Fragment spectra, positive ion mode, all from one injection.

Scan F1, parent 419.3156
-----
309.2891|28
221.8256|51
167.0337|58 <C8H7O4+>
165.8745|33
151.9886|31
149.0235|999 <C8H5O3+>
127.1480|49 <C9H19+>
85.1012|235 <C6H13+>
71.0856|391 <C5H11+>
57.0702|135 <C4H9+>
-----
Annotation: Precursor ion composition C26H43O4+; no structure assigned. RT = 1809 s

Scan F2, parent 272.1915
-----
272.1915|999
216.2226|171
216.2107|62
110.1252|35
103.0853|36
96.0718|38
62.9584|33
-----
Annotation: Unassigned. RT = 1839 s

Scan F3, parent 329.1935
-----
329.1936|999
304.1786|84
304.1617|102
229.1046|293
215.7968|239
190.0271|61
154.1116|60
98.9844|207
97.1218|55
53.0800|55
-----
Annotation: No confident match or formula. RT = 2026 s

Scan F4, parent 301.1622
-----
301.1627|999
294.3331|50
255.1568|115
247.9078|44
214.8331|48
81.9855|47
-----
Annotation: No confident match or formula. RT = 1855 s

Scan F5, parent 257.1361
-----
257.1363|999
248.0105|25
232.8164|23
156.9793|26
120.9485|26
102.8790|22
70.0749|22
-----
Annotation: Not annotated. RT = 1947 s

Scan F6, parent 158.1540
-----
158.1541|999 <precursor>
102.0915|129 <C5H12NO+>
90.9769|58
51.0343|46
-----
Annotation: Likely formula C9H19NO ([M+H]+, ion C9H20NO+). RT = 2008 s

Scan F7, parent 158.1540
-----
158.1541|999 <precursor>
116.1068|48 <C6H14NO+>
102.0914|180 <C5H12NO+>
84.9347|40
-----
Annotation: Likely formula C9H19NO ([M+H]+, ion C9H20NO+). RT = 1786 s

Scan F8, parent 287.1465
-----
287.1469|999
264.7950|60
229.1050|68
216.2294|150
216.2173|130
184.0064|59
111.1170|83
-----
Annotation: Unassigned. RT = 2013 s

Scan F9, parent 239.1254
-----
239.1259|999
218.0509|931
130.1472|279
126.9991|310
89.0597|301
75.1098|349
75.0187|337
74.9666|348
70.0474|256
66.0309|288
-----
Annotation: Unknown. RT = 1800 s

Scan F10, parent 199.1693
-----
183.0223|183
150.0687|176
124.0857|187
111.1171|999 <C8H15+>
72.9799|164
69.0702|768 <C5H9+>
69.0410|149
-----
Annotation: Likely formula C12H22O2 ([M+H]+, ion C12H23O2+). RT = 1888 s.
Chance of each structure for C12H22O2 [M+H]+: 1-Octen-3-yl butyrate, C=CC(CCCCC)OC(=O)CCC 0.30 | not listed 0.70

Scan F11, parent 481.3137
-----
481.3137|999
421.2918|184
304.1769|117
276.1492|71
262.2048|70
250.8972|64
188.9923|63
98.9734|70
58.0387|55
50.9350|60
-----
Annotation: Unknown. RT = 1846 s

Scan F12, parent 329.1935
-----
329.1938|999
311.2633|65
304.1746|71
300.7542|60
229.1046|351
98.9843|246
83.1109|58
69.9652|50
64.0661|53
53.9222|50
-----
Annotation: Unassigned. RT = 2004 s

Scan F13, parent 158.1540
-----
158.1541|999 <precursor>
102.0914|154 <C5H12NO+>
97.1187|36
78.9274|36
-----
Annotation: Likely formula C9H19NO ([M+H]+, ion C9H20NO+). RT = 1857 s

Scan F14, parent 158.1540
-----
158.1541|999 <precursor>
141.1425|47
102.0913|208 <C5H12NO+>
77.0055|48
-----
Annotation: Likely formula C9H19NO ([M+H]+, ion C9H20NO+). RT = 1808 s

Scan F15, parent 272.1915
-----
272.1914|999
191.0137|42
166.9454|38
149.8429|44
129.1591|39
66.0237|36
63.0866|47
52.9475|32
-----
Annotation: No confident match or formula. RT = 1795 s

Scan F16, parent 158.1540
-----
158.1541|999 <precursor>
102.0915|210 <C5H12NO+>
91.9676|48
73.9334|42
52.9699|41
-----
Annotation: Likely formula C9H19NO ([M+H]+, ion C9H20NO+). RT = 1880 s

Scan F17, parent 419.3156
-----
380.1603|22
246.8533|22
242.9185|20
170.0019|21
167.0340|76 <C8H7O4+>
149.0235|999 <C8H5O3+>
127.1484|51 <C9H19+>
85.1013|298 <C6H13+>
71.0857|469 <C5H11+>
57.0702|168 <C4H9+>
-----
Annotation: Formula only (level 4): ion C26H43O4+; adduct uncertain. RT = 1852 s

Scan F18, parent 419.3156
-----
221.8265|41
203.9207|28
167.0341|64 <C8H7O4+>
149.0235|999 <C8H5O3+>
136.0681|28
127.1485|72 <C9H19+>
85.1013|278 <C6H13+>
71.0856|426 <C5H11+>
69.9248|23
57.0702|143 <C4H9+>
-----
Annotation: Formula only (level 4): ion C26H43O4+; adduct uncertain. RT = 1830 s

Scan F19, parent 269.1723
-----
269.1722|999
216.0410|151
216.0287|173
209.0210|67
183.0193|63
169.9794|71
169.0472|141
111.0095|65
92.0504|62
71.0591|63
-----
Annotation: No confident match or formula. RT = 1937 s

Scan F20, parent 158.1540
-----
158.1541|999 <precursor>
139.9974|40
102.0915|202 <C5H12NO+>
51.9984|35
-----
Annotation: Likely formula C9H19NO ([M+H]+, ion C9H20NO+). RT = 1764 s

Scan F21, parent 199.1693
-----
167.0808|217
130.0358|199
111.1170|999 <C8H15+>
92.9688|202
84.0471|192
69.0701|641 <C5H9+>
-----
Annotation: Likely formula C12H22O2 ([M+H]+, ion C12H23O2+). RT = 1791 s.
Chance of each structure for C12H22O2 [M+H]+: 1-Octen-3-yl butyrate, C=CC(CCCCC)OC(=O)CCC 0.33 | not listed 0.67

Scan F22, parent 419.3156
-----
397.7766|30
304.1737|34
218.9954|64
167.0340|87 <C8H7O4+>
159.0726|33
149.0235|999 <C8H5O3+>
127.1484|36
85.1012|238 <C6H13+>
71.0856|303 <C5H11+>
57.0702|82 <C4H9+>
-----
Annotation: Composition C26H43O4+; not identified further. Likely class: Benzene and substituted derivatives. RT = 2000 s

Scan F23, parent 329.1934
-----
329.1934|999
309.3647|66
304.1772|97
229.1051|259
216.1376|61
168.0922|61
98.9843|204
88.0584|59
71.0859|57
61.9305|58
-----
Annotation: Not annotated. RT = 1983 s

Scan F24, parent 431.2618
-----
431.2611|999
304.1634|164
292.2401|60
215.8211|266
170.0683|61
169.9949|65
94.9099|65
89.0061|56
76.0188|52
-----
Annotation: Not annotated. RT = 2007 s

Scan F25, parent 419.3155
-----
363.9444|21
221.8266|33
167.0338|65 <C8H7O4+>
149.0235|999 <C8H5O3+>
85.1012|199 <C6H13+>
71.0857|361 <C5H11+>
58.9144|20
57.0702|109 <C4H9+>
-----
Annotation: Level 4: C26H43O4+. RT = 1960 s

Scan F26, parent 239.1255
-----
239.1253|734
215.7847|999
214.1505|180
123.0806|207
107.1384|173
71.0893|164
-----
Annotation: Unassigned. RT = 1908 s

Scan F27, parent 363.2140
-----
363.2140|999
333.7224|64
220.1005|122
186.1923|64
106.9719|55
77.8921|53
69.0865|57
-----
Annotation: Not annotated. RT = 1782 s

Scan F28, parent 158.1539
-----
158.1541|999 <precursor>
149.8389|49
102.0913|204 <C5H12NO+>
88.0228|49
78.1025|41
50.0539|39
-----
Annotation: Likely formula C9H19NO ([M+H]+, ion C9H20NO+). RT = 1940 s

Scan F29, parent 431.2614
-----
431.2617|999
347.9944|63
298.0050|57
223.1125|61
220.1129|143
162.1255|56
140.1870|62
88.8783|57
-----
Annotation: No annotation. RT = 1899 s

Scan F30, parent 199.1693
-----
184.0297|198
111.1170|999 <C8H15+>
69.0700|609 <C5H9+>
68.9322|187
-----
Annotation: Likely formula C12H22O2 ([M+H]+, ion C12H23O2+). RT = 1823 s.
Chance of each structure for C12H22O2 [M+H]+: 1-Octen-3-yl butyrate, C=CC(CCCCC)OC(=O)CCC 0.34 | not listed 0.66

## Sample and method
Instrument: Q Exactive HF
Study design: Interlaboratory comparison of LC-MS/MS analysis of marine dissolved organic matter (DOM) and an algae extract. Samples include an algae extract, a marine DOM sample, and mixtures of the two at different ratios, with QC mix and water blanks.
Run type: blank
Method: positive mode LC-MS/MS, Q Exactive HF
Project: DOM Interlab-LCMS 2021 - Lab24
Keywords: InterLab Study, DOM
MassIVE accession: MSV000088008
